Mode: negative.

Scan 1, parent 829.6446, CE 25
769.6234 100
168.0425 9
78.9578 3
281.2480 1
[M+HCOO]- of SM 40:2;O2, C45H89N2O6P. RT = 11.2 min.
Peak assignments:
769.6234: C44H86N2O6P- (C2H4O2 lost)
168.0425: C4H11NO4P-

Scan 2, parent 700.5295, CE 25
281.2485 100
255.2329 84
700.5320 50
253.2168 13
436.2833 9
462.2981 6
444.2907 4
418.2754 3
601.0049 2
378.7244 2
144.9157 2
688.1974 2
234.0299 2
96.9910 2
Ion C39H75NO7P-, likely [M-H]- of C39H76NO7P; structure open. Class: Glycerophospholipids. RT = 11.2 min.
Peak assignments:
700.5320: C39H75NO7P- (precursor)
462.2981: C23H45NO6P-
436.2833: C21H43NO6P-
281.2485: C18H33O2-
255.2329: C16H31O2-
253.2168: C16H29O2-

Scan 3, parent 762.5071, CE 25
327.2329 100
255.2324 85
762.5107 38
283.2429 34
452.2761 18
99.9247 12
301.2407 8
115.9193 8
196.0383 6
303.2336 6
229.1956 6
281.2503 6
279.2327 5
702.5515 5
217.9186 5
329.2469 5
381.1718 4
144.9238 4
Fragments are those of a phosphatidylethanolamine. Mass fits PE 16:0_22:6, C43H74NO8P, as [M-H]-. RT = 11.2 min.
Peak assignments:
762.5107: C43H73NO8P- (precursor)
327.2329: C22H31O2-
303.2336: C20H31O2-
283.2429: C21H31-
279.2327: C18H31O2-
255.2324: C16H31O2-
229.1956: C17H25-
196.0383: C5H11NO5P-

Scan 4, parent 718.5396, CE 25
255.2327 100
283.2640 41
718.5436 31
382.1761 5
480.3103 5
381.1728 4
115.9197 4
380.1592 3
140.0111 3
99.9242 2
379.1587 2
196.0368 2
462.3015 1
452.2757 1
phosphatidylethanolamine; PE 16:0_18:0; C39H78NO8P; [M-H]-. RT = 11.2 min.
Peak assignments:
718.5436: C39H77NO8P- (precursor)
480.3103: C23H47NO7P-
283.2640: C18H35O2-
255.2327: C16H31O2-

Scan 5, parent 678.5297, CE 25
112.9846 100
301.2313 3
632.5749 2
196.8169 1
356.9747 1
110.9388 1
Composition C38H73NNaO7-; not identified further. Another ion of the same compound would help confirm this. RT = 11.2 min.
Peak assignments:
112.9846: C2H2NaO4-

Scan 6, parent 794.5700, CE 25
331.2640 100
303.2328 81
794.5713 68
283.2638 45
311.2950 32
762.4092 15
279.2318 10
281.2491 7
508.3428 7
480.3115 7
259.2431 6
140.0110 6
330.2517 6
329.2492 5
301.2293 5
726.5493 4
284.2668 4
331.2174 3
Fragments are those of a phosphatidylethanolamine. Mass fits PE 40:4, C45H82NO8P, as [M-H]-. RT = 11.2 min.
Peak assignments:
794.5713: C45H81NO8P- (precursor)
331.2640: C22H35O2-
329.2492: C22H33O2-
311.2950: C20H39O2-
303.2328: C20H31O2-
283.2638: C18H35O2-
281.2491: C18H33O2-
279.2318: C18H31O2-
259.2431: C19H31-
140.0110: C2H7NO4P-

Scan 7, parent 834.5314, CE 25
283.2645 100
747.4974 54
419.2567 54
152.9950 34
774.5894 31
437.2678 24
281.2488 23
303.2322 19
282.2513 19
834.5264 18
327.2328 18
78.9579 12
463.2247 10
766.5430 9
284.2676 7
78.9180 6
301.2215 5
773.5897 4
Head-group and chain ions give phosphatidylserine: PS 18:0_22:6, C46H78NO10P, [M-H]-. RT = 11.2 min.
Peak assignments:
834.5264: C46H77NO10P- (precursor)
747.4974: C43H72O8P- (C3H5NO2 lost)
463.2247: C25H36O6P-
437.2678: C21H42O7P-
419.2567: C21H40O6P-
327.2328: C22H31O2-
303.2322: C20H31O2-
283.2645: C18H35O2-
281.2488: C18H33O2-
152.9950: C3H6O5P-

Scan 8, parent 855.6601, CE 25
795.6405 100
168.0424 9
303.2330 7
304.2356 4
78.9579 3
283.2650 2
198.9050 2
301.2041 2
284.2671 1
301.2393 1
SM 42:3;O2, C47H91N2O6P, [M+HCOO]-; sphingomyelin by its class-specific fragments. RT = 11.2 min.
Peak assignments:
303.2330: C20H31O2-
168.0424: C4H11NO4P-

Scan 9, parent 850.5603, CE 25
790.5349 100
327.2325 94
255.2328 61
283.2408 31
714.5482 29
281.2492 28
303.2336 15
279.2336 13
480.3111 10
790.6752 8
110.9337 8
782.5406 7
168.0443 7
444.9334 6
Head-group and chain ions give phosphatidylcholine: PC 16:0_22:6, C46H80NO8P, [M+HCOO]-. Chain lengths come from the fragments; sn-positions and double-bond positions are open. RT = 11.2 min.
Peak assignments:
480.3111: C30H42NO4-
327.2325: C22H31O2-
303.2336: C20H31O2-
281.2492: C18H33O2-
279.2336: C18H31O2-
255.2328: C16H31O2-
168.0443: C11H6NO-

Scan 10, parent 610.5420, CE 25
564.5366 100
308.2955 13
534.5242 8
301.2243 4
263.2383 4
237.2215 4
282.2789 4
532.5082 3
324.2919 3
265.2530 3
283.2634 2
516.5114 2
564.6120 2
Composition C37H72NO5-; not identified further. Class: Sphingolipids. RT = 11.3 min.
Peak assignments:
564.5366: C36H70NO3- (CH2O2 lost)
534.5242: C35H68NO2- (C2H4O3 lost)
308.2955: C20H38NO-
263.2383: C18H31O-

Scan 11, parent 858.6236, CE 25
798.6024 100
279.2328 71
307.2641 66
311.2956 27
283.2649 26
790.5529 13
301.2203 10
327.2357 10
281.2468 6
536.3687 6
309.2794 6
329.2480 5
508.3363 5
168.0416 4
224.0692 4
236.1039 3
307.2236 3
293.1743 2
PC 38:2, C46H88NO8P, [M+HCOO]-; phosphatidylcholine by its class-specific fragments. RT = 11.3 min.
Peak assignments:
798.6024: C45H85NO8P- (C2H4O2 lost)
790.5529: C46H79O8P-•
329.2480: C22H33O2-
311.2956: C20H39O2-
309.2794: C20H37O2-
307.2641: C20H35O2-
283.2649: C18H35O2-
279.2328: C18H31O2-

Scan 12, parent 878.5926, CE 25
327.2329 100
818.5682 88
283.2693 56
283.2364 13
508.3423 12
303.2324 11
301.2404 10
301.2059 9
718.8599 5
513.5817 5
Ion C49H85NO10P-, likely [M+HCOO]- of C48H84NO8P; structure open. Class: Glycerophospholipids. RT = 11.3 min.
Peak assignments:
818.5682: C47H81NO8P- (C2H4O2 lost)
508.3423: C32H46NO4-
327.2329: C22H31O2-
303.2324: C20H31O2-
301.2404: C20H31NO-•

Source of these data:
Species: Mus musculus
Mass spectrometer: Thermo Q Exactive Plus Orbitrap
Preparation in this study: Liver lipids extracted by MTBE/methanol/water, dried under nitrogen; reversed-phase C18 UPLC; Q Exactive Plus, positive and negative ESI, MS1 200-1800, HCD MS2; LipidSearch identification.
Run details: material: liver; method: negative mode, reversed phase C18; time: 3 h NAC; genotype: wild type; treatment: 24 h fasting then N-acetylcysteine
Study: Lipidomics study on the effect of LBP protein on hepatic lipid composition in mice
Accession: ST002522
